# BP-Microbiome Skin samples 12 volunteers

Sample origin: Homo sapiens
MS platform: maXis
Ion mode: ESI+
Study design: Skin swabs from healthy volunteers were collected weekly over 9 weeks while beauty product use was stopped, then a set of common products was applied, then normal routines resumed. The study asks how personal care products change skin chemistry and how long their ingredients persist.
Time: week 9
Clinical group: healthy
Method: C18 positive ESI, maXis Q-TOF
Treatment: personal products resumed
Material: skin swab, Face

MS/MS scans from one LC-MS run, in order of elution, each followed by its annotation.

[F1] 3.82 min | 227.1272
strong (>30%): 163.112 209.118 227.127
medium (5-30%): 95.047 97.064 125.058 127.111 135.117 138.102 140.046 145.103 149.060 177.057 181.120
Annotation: Ion formula C12H19O4+; adduct and structure open. (p = 0.97)

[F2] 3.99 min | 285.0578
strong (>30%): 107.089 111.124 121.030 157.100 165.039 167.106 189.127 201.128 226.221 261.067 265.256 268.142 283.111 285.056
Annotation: No annotation.

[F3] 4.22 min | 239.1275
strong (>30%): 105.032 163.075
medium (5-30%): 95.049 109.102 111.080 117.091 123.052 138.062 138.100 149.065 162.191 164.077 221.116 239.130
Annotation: C13H19O4+; most likely C13H18O4 as [M+H]+. No structure assigned. Class: Benzene and substituted derivatives. (p = 0.94).
Ranked candidates for C13H18O4 [M+H]+: 1-(2-hydroxypropoxy)propan-2-yl benzoate, CC(O)COCC(C)OC(=O)c1ccccc1 (0.30) | 3-(3-hydroxypropoxy)propyl benzoate, O=C(OCCCOCCCO)c1ccccc1 (0.12) | 2-(2-hydroxypropoxy)propyl benzoate, CC(O)COC(C)COC(=O)c1ccccc1 (0.06) | 1-(1-hydroxypropan-2-yloxy)propan-2-yl benzoate, CC(CO)OCC(C)OC(=O)c1ccccc1 (0.06) | 2-(1-hydroxypropan-2-yloxy)propyl benzoate, CC(CO)OC(C)COC(=O)c1ccccc1 (0.03) | not listed (0.43)

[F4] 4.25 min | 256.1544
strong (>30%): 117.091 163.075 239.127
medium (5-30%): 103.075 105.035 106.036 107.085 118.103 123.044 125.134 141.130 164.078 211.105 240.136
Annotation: C13H22NO4+; most likely C13H18O4 as [M+NH4]+. No structure assigned. Class: Benzene and substituted derivatives. (p = 0.95)

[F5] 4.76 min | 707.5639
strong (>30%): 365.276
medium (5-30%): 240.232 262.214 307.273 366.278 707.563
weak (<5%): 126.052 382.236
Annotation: Ion formula C38H76N4NaO6+; adduct and structure open. Class: Carboxylic acids and derivatives. (p = 0.98)

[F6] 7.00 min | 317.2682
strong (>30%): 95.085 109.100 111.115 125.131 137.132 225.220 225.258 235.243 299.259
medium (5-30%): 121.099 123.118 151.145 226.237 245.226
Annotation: C18H37O4+; most likely C18H36O4 as [M+H]+. No structure assigned. (p = 0.99)

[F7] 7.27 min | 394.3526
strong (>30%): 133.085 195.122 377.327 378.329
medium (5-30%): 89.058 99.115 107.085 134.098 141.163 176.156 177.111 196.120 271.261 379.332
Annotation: C21H48NO5+; most likely C21H44O5 as [M+NH4]+. No structure assigned. Class: Organooxygen compounds. (p = 0.93).
Ranked candidates for C21H44O5 [M+NH4]+: 2-[2-[2-(2-tridecoxyethoxy)ethoxy]ethoxy]ethanol, CCCCCCCCCCCCCOCCOCCOCCOCCO (0.24) | 2-[2-[2-[2-(11-methyldodecoxy)ethoxy]ethoxy]ethoxy]ethanol, CC(C)CCCCCCCCCCOCCOCCOCCOCCO (0.10) | CCCCCCCCCC(C)CCOCCOCCOCCOCCO (in silico) (0.03) | not listed (0.63)
